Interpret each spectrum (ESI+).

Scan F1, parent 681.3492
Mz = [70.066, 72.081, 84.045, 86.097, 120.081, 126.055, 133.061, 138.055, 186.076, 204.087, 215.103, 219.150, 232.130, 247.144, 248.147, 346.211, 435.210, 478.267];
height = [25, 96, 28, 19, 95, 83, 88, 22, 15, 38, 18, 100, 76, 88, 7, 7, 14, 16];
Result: C31H49N6O11+; most likely C31H48N6O11 as [M+H]+. No structure assigned. (p = 0.98). It comes off at 121 s.
Fragment ions: 478.267 C23H36N5O6+; 435.210 C17H31N4O9+; 247.144 C14H19N2O2+; 232.130 C9H18N3O4+; 219.150 C13H19N2O+; 186.076 C8H12NO4+; 138.055 C7H8NO2+; 133.061 C4H9N2O3+; 126.055 C6H8NO2+; 120.081 C8H10N+; 86.097 C5H12N+; 84.045 C4H6NO+; 72.081 C4H10N+; 70.066 C4H8N+
Candidates for C31H48N6O11 [M+H]+, with the chance of each: CC(=O)NC1C(NC(=O)CC(NC(=O)C(NC(=O)C(NC(=O)C(N)Cc2ccccc2)C(C)C)C(C)C)C(=O)O)OC(CO)C(O)C1O (in silico) 0.22; other 0.78

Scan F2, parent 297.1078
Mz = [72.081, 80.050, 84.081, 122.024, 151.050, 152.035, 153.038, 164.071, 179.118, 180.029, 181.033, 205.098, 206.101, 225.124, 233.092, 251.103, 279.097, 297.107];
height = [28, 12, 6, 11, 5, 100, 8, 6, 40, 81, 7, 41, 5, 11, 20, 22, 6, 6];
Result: The ion is C13H17N2O6+. (p = 1.00). It comes off at 137 s.
Fragment ions: 297.107 precursor; 279.097 C13H15N2O5+; 251.103 C12H15N2O4+; 233.092 C12H13N2O3+; 225.124 C11H17N2O3+; 205.098 C11H13N2O2+; 180.029 C8H6NO4+; 179.118 C10H15N2O+; 164.071 C9H10NO2+; 152.035 C7H6NO3+; 151.050 C7H7N2O2+; 122.024 C6H4NO2+; 84.081 C5H10N+; 80.050 C5H6N+; 72.081 C4H10N+

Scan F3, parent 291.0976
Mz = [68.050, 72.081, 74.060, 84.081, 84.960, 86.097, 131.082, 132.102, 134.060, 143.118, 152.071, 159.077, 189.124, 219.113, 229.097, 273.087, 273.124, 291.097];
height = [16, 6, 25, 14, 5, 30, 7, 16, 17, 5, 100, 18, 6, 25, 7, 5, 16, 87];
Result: Tentative composition C14H15N2O5+. (p = 0.53). It comes off at 72 s.
Fragment ions: 291.097 precursor; 273.087 C14H13N2O4+; 229.097 C13H13N2O2+; 219.113 C12H15N2O2+; 159.077 C6H11N2O3+; 152.071 C8H10NO2+; 134.060 C8H8NO+; 84.081 C5H10N+; 74.060 C3H8NO+; 72.081 C4H10N+; 68.050 C4H6N+

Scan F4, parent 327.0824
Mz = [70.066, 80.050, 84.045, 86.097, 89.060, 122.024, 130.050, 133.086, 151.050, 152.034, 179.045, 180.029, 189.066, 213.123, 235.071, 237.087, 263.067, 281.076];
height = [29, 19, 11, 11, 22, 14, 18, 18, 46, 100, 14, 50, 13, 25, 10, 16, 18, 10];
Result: C13H15N2O8+; most likely C13H14N2O8 as [M+H]+. No structure assigned. Class: Carboxylic acids and derivatives. (p = 0.96). It comes off at 80 s.
Fragment ions: 281.076 C12H13N2O6+; 263.067 C12H11N2O5+; 237.087 C11H13N2O4+; 235.071 C11H11N2O4+; 189.066 C10H9N2O2+; 180.029 C8H6NO4+; 179.045 C8H7N2O3+; 152.034 C7H6NO3+; 151.050 C7H7N2O2+; 130.050 C5H8NO3+; 122.024 C6H4NO2+; 89.060 C4H9O2+; 84.045 C4H6NO+; 80.050 C5H6N+; 70.066 C4H8N+

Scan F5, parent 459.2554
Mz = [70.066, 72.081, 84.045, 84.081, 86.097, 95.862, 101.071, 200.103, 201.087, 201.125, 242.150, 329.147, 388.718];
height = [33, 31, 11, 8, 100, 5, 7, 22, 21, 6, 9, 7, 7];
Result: C19H35N6O7+; most likely C19H34N6O7 as [M+H]+. No structure assigned. Class: Polypeptides. (p = 0.94). It comes off at 80 s.
Fragment ions: 329.147 C13H21N4O6+; 242.150 C11H20N3O3+; 201.087 C8H13N2O4+; 200.103 C8H14N3O3+; 101.071 C4H9N2O+; 86.097 C5H12N+; 84.081 C5H10N+; 84.045 C4H6NO+; 72.081 C4H10N+; 70.066 C4H8N+
Candidates for C19H34N6O7 [M+H]+, with the chance of each: CCC(C)C(N)C(=O)NC(CCC(N)=O)C(=O)NC(CCC(N)=O)C(=O)NC(C)C(=O)O (in silico) 0.09; CC(C)CC(N)C(=O)NC(CCC(N)=O)C(=O)NC(CCC(N)=O)C(=O)NC(C)C(=O)O (in silico) 0.04; other 0.87

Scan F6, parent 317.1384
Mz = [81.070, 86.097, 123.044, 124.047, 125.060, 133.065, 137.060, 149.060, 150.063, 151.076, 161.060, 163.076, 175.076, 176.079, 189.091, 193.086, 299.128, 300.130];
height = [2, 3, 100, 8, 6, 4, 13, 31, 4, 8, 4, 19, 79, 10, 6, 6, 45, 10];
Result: The ion is C18H21O5+. (p = 1.00). It comes off at 126 s.
Fragment ions: 299.128 C18H19O4+; 193.086 C11H13O3+; 189.091 C12H13O2+; 175.076 C11H11O2+; 163.076 C10H11O2+; 161.060 C10H9O2+; 151.076 C9H11O2+; 149.060 C9H9O2+; 137.060 C8H9O2+; 125.060 C7H9O2+; 123.044 C7H7O2+

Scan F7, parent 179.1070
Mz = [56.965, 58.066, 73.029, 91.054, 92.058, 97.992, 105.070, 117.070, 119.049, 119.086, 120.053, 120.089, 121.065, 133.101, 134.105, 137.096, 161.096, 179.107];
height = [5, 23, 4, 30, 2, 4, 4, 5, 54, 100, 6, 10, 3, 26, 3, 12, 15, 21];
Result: The ion is C11H15O2+. (p = 1.00). It comes off at 140 s.
Fragment ions: 179.107 precursor; 161.096 C11H13O+; 137.096 C9H13O+; 133.101 C10H13+; 119.086 C9H11+; 119.049 C8H7O+; 117.070 C9H9+; 105.070 C8H9+; 91.054 C7H7+

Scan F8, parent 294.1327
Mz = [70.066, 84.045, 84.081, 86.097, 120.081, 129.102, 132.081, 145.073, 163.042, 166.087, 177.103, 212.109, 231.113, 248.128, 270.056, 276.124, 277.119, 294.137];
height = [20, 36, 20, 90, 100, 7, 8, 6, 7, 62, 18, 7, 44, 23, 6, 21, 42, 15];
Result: The ion is C15H20NO5+. Class: Carboxylic acids and derivatives. (p = 0.99). It comes off at 75 s.
Fragment ions: 294.137 precursor; 276.124 C15H18NO4+; 248.128 C14H18NO3+; 166.087 C9H12NO2+; 132.081 C9H10N+; 120.081 C8H10N+; 86.097 C5H12N+; 84.081 C5H10N+; 84.045 C4H6NO+; 70.066 C4H8N+

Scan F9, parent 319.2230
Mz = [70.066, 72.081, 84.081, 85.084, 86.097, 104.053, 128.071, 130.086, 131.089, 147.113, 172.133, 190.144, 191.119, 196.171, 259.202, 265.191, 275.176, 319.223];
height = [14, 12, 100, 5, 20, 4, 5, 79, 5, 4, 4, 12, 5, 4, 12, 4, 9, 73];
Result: C15H31N2O5+; most likely C15H30N2O5 as [M+H]+. No structure assigned. (p = 0.98). It comes off at 85 s.
Fragment ions: 319.223 precursor; 259.202 C13H27N2O3+; 196.171 C12H22NO+; 190.144 C9H20NO3+; 172.133 C9H18NO2+; 130.086 C6H12NO2+; 128.071 C6H10NO2+; 86.097 C5H12N+; 84.081 C5H10N+; 72.081 C4H10N+; 70.066 C4H8N+

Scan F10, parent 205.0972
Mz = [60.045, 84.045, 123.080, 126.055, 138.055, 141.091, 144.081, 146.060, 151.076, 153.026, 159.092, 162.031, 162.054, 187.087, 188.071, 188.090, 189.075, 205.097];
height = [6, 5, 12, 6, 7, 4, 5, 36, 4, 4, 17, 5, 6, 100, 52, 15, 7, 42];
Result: The ion is C11H13N2O2+. (p = 1.00). It comes off at 97 s.
Fragment ions: 205.097 precursor; 188.071 C11H10NO2+; 187.087 C11H11N2O+; 162.054 C9H8NO2+; 159.092 C10H11N2+; 151.076 C9H11O2+; 146.060 C9H8NO+; 144.081 C10H10N+; 138.055 C7H8NO2+; 126.055 C6H8NO2+; 123.080 C8H11O+; 84.045 C4H6NO+; 60.045 C2H6NO+

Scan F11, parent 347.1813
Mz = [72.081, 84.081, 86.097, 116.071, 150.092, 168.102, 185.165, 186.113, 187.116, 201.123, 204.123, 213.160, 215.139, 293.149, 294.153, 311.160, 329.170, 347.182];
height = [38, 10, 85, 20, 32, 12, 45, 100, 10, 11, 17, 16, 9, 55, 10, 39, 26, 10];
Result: C15H27N2O7+; most likely C15H26N2O7 as [M+H]+. No structure assigned. Class: Carboxylic acids and derivatives. (p = 0.75). It comes off at 39 s.
Fragment ions: 347.182 precursor; 329.170 C15H25N2O6+; 311.160 C15H23N2O5+; 293.149 C15H21N2O4+; 215.139 C10H19N2O3+; 213.160 C11H21N2O2+; 204.123 C9H18NO4+; 201.123 C9H17N2O3+; 186.113 C9H16NO3+; 185.165 C10H21N2O+; 168.102 C9H14NO2+; 150.092 C9H12NO+; 116.071 C5H10NO2+; 86.097 C5H12N+; 84.081 C5H10N+; 72.081 C4H10N+

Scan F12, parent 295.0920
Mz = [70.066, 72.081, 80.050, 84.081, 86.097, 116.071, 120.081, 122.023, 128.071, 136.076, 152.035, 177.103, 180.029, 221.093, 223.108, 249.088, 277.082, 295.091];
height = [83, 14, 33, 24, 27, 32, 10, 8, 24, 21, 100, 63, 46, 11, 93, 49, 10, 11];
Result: C13H15N2O6+; most likely C13H14N2O6 as [M+H]+. No structure assigned. Class: Carboxylic acids and derivatives. (p = 0.77). It comes off at 127 s.
Fragment ions: 295.091 precursor; 277.082 C13H13N2O5+; 249.088 C12H13N2O4+; 223.108 C11H15N2O3+; 221.093 C11H13N2O3+; 180.029 C8H6NO4+; 177.103 C10H13N2O+; 152.035 C7H6NO3+; 136.076 C8H10NO+; 128.071 C6H10NO2+; 122.023 C6H4NO2+; 120.081 C8H10N+; 116.071 C5H10NO2+; 84.081 C5H10N+; 80.050 C5H6N+; 72.081 C4H10N+; 70.066 C4H8N+

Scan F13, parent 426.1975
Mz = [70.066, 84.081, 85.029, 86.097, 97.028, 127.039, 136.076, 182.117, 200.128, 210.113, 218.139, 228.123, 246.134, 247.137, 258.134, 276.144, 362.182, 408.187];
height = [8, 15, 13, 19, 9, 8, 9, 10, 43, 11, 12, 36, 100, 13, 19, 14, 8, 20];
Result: The ion is C17H32NO11+. (p = 0.96). It comes off at 29 s.
Fragment ions: 408.187 C17H30NO10+; 362.182 C16H28NO8+; 276.144 C12H22NO6+; 258.134 C12H20NO5+; 246.134 C11H20NO5+; 228.123 C11H18NO4+; 218.139 C10H20NO4+; 210.113 C11H16NO3+; 200.128 C10H18NO3+; 182.117 C10H16NO2+; 136.076 C8H10NO+; 127.039 C6H7O3+; 97.028 C5H5O2+; 86.097 C5H12N+; 85.029 C4H5O2+; 84.081 C5H10N+; 70.066 C4H8N+

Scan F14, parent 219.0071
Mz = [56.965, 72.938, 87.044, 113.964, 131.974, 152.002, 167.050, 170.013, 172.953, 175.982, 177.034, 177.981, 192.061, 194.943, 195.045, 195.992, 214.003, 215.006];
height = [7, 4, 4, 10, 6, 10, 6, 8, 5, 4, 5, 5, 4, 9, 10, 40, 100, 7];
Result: Unknown. It comes off at 75 s.

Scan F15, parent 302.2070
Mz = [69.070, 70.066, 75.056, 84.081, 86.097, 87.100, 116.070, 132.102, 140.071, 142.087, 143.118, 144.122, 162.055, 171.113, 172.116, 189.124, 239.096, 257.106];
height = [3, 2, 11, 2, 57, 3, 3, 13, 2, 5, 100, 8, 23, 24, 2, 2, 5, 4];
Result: Level 3: related to the [M+H]+ ion of ValylIsoleucine, CCC(C)C(NC(=O)C(N)C(C)C)C(=O)O, with +C3H5NO (+71.0371 Da). Ion C14H28N3O4+, neutral C14H27N3O4. The link is tentative. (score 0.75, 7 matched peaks). It comes off at 135 s.
Fragment ions: 143.118 C7H15N2O+; 132.102 C6H14NO2+; 116.070 C5H10NO2+; 86.097 C5H12N+; 84.081 C5H10N+; 70.066 C4H8N+

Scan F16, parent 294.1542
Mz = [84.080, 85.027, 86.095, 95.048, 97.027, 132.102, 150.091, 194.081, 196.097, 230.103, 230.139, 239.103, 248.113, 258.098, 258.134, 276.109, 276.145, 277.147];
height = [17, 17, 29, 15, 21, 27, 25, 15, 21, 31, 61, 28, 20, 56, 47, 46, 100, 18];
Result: C12H24NO7+; most likely C12H23NO7 as [M+H]+. No structure assigned. (p = 0.98). It comes off at 19 s.
Fragment ions: 276.145 C12H22NO6+; 258.134 C12H20NO5+; 248.113 C10H18NO6+; 230.139 C11H20NO4+; 230.103 C10H16NO5+; 196.097 C10H14NO3+; 194.081 C10H12NO3+; 150.091 C9H12NO+; 132.102 C6H14NO2+

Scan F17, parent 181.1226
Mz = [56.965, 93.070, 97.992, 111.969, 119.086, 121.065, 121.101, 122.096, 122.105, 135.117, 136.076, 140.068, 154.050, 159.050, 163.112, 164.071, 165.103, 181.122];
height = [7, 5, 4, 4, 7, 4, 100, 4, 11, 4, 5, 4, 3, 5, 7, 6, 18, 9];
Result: The ion is C11H17O2+. Possibly formed in the source. (p = 0.92). It comes off at 137 s.
Fragment ions: 181.122 precursor; 163.112 C11H15O+; 121.101 C9H13+; 119.086 C9H11+; 93.070 C7H9+

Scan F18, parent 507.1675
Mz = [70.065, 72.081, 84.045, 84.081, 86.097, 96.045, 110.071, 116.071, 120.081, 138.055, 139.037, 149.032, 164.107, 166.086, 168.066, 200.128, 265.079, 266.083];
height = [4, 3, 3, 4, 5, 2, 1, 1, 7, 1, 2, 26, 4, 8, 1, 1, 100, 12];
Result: The ion is C20H28N4NaO10+. Class: Pyrimidine nucleosides. (p = 0.98). It comes off at 34 s.
Fragment ions: 166.086 C9H12NO2+; 149.032 C5H6N2NaO2+; 120.081 C8H10N+; 86.097 C5H12N+

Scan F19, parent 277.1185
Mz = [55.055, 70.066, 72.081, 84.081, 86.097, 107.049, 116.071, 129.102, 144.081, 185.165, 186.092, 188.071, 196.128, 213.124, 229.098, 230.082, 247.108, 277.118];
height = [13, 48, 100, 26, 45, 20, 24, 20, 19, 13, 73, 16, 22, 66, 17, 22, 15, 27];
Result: C14H17N2O4+; most likely C14H16N2O4 as [M+H]+. No structure assigned. (p = 0.92). It comes off at 106 s.
Fragment ions: 277.118 precursor; 247.108 C13H15N2O3+; 230.082 C13H12NO3+; 229.098 C13H13N2O2+; 188.071 C11H10NO2+; 186.092 C12H12NO+; 144.081 C10H10N+; 129.102 C6H13N2O+; 116.071 C5H10NO2+; 107.049 C7H7O+; 86.097 C5H12N+; 84.081 C5H10N+; 72.081 C4H10N+; 70.066 C4H8N+; 55.055 C4H7+

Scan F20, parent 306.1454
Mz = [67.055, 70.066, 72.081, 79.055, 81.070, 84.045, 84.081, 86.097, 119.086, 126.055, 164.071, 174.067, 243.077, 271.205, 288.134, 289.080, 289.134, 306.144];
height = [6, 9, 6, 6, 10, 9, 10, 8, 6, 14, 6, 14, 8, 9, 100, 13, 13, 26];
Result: C15H20N3O4+ fits the precursor and fragments; [M+H]+ of C15H19N3O4. Structure not assigned. It comes off at 145 s.
Fragment ions: 306.144 precursor; 288.134 C15H18N3O3+; 243.077 C13H11N2O3+; 174.067 C9H8N3O+; 164.071 C9H10NO2+; 126.055 C6H8NO2+; 119.086 C9H11+; 86.097 C5H12N+; 84.081 C5H10N+; 84.045 C4H6NO+; 81.070 C6H9+; 79.055 C6H7+; 72.081 C4H10N+; 70.066 C4H8N+; 67.055 C5H7+

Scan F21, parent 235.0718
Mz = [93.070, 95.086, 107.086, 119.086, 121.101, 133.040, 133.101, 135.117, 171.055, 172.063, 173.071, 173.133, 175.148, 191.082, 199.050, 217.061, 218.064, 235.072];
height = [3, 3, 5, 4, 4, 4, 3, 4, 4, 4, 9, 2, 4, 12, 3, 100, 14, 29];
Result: C11H11N2O4+; most likely C11H10N2O4 as [M+H]+. No structure assigned. (p = 0.77). It comes off at 129 s.
Fragment ions: 235.072 precursor; 217.061 C11H9N2O3+; 191.082 C10H11N2O2+; 173.071 C10H9N2O+; 119.086 C9H11+; 107.086 C8H11+

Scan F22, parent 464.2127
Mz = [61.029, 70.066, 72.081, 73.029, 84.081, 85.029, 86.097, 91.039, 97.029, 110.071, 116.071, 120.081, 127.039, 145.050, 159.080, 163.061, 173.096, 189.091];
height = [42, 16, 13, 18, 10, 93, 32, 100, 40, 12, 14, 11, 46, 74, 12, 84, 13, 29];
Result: The ion is C20H34NO11+. (p = 1.00). It comes off at 147 s.
Fragment ions: 189.091 C12H13O2+; 173.096 C12H13O+; 163.061 C6H11O5+; 159.080 C11H11O+; 145.050 C6H9O4+; 127.039 C6H7O3+; 97.029 C5H5O2+; 91.039 C3H7O3+; 85.029 C4H5O2+; 73.029 C3H5O2+; 61.029 C2H5O2+

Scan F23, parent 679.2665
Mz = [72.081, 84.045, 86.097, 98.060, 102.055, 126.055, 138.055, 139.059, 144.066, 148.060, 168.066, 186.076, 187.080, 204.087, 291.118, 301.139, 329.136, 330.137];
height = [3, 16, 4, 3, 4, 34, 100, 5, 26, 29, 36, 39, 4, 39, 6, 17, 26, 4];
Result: [M+H]+ of (NAG)(anNAM)-Ae (C27H42N4O16); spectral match. O=C(NC(CCC(=O)O)C(=O)O)C(C)NC(=O)C(C)OC1C(NC(C)=O)C2OCC(O2)C1OC1OC(CO)C(O)C(O)C1NC(C)=O. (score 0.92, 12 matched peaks). It comes off at 95 s.
Fragment ions: 329.136 C14H21N2O7+; 301.139 C13H21N2O6+; 204.087 C8H14NO5+ HexNAc oxonium; 186.076 C8H12NO4+; 168.066 C8H10NO3+; 148.060 C5H10NO4+ from *NC(CCC(=O)O)C(=O)O; 144.066 C6H10NO3+; 138.055 C7H8NO2+; 126.055 C6H8NO2+; 98.060 C5H8NO+; 84.045 C4H6NO+

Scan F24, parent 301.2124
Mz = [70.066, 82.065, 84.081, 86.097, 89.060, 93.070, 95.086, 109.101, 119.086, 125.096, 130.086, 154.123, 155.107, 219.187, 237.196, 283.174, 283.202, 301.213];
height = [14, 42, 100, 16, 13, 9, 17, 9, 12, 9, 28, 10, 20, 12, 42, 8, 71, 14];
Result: C15H29N2O4+; most likely C15H28N2O4 as [M+H]+. No structure assigned. (p = 0.84). It comes off at 150 s.
Fragment ions: 301.213 precursor; 283.202 C15H27N2O3+; 237.196 C14H25N2O+; 219.187 C14H23N2+; 155.107 C9H15O2+; 154.123 C9H16NO+; 130.086 C6H12NO2+; 125.096 C8H13O+; 119.086 C9H11+; 109.101 C8H13+; 95.086 C7H11+; 93.070 C7H9+; 86.097 C5H12N+; 84.081 C5H10N+; 82.065 C5H8N+; 70.066 C4H8N+

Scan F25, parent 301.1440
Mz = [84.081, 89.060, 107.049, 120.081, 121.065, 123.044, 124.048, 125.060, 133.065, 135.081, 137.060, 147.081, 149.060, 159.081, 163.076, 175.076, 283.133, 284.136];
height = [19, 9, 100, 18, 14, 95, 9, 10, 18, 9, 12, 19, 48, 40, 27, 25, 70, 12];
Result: The ion is best explained as C18H21O4+. It comes off at 157 s.
Fragment ions: 283.133 C18H19O3+; 175.076 C11H11O2+; 163.076 C10H11O2+; 159.081 C11H11O+; 149.060 C9H9O2+; 147.081 C10H11O+; 137.060 C8H9O2+; 135.081 C9H11O+; 133.065 C9H9O+; 125.060 C7H9O2+; 123.044 C7H7O2+; 121.065 C8H9O+; 107.049 C7H7O+

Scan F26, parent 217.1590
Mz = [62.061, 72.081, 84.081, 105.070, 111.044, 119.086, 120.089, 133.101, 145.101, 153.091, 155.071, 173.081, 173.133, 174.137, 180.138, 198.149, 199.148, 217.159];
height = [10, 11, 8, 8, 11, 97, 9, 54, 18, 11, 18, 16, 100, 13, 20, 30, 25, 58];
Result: The ion is C15H21O+. (p = 1.00). It comes off at 132 s.
Fragment ions: 217.159 precursor; 199.148 C15H19+; 173.133 C13H17+; 145.101 C11H13+; 133.101 C10H13+; 119.086 C9H11+; 105.070 C8H9+

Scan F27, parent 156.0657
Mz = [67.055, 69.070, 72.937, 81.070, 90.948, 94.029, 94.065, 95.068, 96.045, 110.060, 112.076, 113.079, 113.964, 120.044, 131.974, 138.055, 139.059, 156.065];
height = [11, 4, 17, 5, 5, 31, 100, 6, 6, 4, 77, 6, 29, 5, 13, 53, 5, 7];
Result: The ion is C7H10NO3+. (p = 1.00). It comes off at 87 s.
Fragment ions: 156.065 precursor; 138.055 C7H8NO2+; 120.044 C7H6NO+; 112.076 C6H10NO+; 110.060 C6H8NO+; 96.045 C5H6NO+; 94.065 C6H8N+; 94.029 C5H4NO+; 81.070 C6H9+; 69.070 C5H9+; 67.055 C5H7+

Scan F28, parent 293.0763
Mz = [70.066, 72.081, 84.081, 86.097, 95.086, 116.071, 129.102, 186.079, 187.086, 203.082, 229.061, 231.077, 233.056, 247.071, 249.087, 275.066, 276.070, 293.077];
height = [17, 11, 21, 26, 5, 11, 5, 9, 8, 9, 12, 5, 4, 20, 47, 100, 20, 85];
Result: Tentative composition C13H13N2O6+. (p = 0.70). It comes off at 130 s.
Fragment ions: 293.077 precursor; 275.066 C13H11N2O5+; 249.087 C12H13N2O4+; 247.071 C12H11N2O4+; 233.056 C11H9N2O4+; 231.077 C12H11N2O3+; 229.061 C12H9N2O3+; 203.082 C11H11N2O2+; 187.086 C11H11N2O+; 70.066 C4H8N+

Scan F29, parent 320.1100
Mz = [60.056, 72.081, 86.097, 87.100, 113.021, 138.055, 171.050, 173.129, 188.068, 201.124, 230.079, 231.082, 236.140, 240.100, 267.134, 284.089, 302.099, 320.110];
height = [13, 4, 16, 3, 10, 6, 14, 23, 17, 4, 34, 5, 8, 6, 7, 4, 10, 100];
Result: C14H19NNaO6+; most likely C14H19NO6 as [M+Na]+. No structure assigned. (p = 0.93). It comes off at 34 s.
Fragment ions: 320.110 precursor; 302.099 C14H17NNaO5+; 240.100 C13H15NNaO2+; 230.079 C11H13NNaO3+; 188.068 C9H11NNaO2+; 138.055 C7H8NO2+; 113.021 C3H6NaO3+; 86.097 C5H12N+; 72.081 C4H10N+
Candidates for C14H19NO6 [M+Na]+, with the chance of each: O=C(O)C(Cc1ccccc1)NCC(=O)C(O)C(O)CO 0.15; O=CC(NC(Cc1ccccc1)C(=O)O)C(O)C(O)CO (in silico) 0.05; other 0.80

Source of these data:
Species: Mus musculus
Acquired on: Q Exactive
Preparation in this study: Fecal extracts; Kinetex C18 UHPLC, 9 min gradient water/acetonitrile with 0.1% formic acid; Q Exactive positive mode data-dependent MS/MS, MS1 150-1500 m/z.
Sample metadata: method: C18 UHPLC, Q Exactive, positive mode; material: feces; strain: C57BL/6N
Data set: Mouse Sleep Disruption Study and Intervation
